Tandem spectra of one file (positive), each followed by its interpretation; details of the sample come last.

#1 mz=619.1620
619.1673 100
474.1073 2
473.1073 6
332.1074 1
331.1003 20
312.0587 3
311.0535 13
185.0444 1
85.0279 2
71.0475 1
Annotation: CC1OC(OCC2OC(Oc3cc(O)cc4c3C(=O)C(O)(Cc3ccc(O)cc3)O4)C(O)C(O)C2O)C(O)C(O)C1O or a close isomer (C27H32O15, [M+Na]+). (p = 0.98). Observed at 2.0 min.

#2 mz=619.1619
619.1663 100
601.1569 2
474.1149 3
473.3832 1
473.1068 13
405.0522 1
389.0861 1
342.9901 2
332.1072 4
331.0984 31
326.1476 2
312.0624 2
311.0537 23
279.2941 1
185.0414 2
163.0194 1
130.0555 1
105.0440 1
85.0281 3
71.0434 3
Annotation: CC1OC(OCC2OC(Oc3cc(O)cc4c3C(=O)C(O)(Cc3ccc(O)cc3)O4)C(O)C(O)C2O)C(O)C(O)C1O or a close isomer (C27H32O15, [M+Na]+). (p = 0.95). Observed at 2.1 min.

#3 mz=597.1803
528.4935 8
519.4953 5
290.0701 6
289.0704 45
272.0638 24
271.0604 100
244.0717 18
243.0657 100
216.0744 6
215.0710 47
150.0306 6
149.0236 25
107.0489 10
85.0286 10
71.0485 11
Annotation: C27H33O15+; most likely C27H32O15 as [M+H]+. No structure assigned. Class: Flavonoids. (p = 0.94). Observed at 2.1 min.

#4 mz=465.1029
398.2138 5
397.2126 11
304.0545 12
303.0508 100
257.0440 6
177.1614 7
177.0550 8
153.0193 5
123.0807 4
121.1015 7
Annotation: Composition C21H21O12+; not identified further. Class: Flavonoids. (p = 1.00). Observed at 2.3 min.

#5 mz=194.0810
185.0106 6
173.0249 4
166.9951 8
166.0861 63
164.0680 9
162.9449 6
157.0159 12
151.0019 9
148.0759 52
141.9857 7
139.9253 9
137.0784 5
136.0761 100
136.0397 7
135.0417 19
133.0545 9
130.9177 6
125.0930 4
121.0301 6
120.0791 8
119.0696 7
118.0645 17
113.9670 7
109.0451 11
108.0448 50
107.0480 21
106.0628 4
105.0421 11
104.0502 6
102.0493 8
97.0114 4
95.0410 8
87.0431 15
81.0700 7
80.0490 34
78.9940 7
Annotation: Composition C10H12NO3+; not identified further. (p = 0.99). Observed at 2.4 min.

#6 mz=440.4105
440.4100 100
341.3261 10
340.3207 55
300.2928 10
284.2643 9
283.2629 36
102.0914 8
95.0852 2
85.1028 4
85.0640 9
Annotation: C27H54NO3+; most likely C27H53NO3 as [M+H]+. No structure assigned. (p = 0.92). Observed at 4.1 min.
Structure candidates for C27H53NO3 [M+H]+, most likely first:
  CCCCCCCCCCCCCCCC(=O)OCCN1C(C)(C)CC(O)CC1(C)C (in silico) 20%
  something else 80%

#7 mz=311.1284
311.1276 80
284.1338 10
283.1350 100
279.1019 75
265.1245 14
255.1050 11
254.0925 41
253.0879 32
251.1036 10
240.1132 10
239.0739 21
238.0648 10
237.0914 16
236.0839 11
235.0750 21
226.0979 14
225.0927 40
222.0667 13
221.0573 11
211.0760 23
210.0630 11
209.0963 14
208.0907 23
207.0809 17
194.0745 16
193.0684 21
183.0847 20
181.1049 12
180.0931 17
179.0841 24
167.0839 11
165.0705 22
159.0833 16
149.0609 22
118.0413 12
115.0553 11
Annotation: Composition C19H19O4+; not identified further. (p = 0.99). Observed at 4.2 min.

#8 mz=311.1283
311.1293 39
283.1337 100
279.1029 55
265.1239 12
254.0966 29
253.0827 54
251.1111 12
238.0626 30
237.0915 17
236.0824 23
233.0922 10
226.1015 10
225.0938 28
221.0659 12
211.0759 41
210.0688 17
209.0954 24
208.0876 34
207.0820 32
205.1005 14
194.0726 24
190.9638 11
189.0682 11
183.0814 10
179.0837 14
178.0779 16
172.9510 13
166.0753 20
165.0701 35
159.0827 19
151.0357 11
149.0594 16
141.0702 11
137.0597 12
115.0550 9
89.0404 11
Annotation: Composition C19H19O4+; not identified further. (p = 0.99). Observed at 4.2 min.

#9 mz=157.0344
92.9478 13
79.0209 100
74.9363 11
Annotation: Composition C4H13O2S2+; not identified further. (p = 0.99). Observed at 6.2 min.

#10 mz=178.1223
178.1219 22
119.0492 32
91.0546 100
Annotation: Composition C11H16NO+; not identified further. (p = 0.99). Observed at 7.8 min.
Structure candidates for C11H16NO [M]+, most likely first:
  (2-formylphenyl)methyl-trimethylazanium, C[N+](C)(C)Cc1ccccc1C=O 21%
  (4-formylphenyl)methyl-trimethylazanium, C[N+](C)(C)Cc1ccc(C=O)cc1 21%
  trimethyl-(2-oxo-1-phenylethyl)azanium, C[N+](C)(C)C(C=O)c1ccccc1 5%
  trimethyl(phenacyl)azanium, C[N+](C)(C)CC(=O)c1ccccc1 5%
  something else 48%

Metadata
Instrument: Maxis II HD Bruker q-TOF
Study design: A library of pure natural product standards isolated from various species was analyzed by untargeted LC-MS/MS in positive ion mode to build spectral libraries. of 96-well plates were pooled by column, and blank runs are included.
Run type: standard
Study: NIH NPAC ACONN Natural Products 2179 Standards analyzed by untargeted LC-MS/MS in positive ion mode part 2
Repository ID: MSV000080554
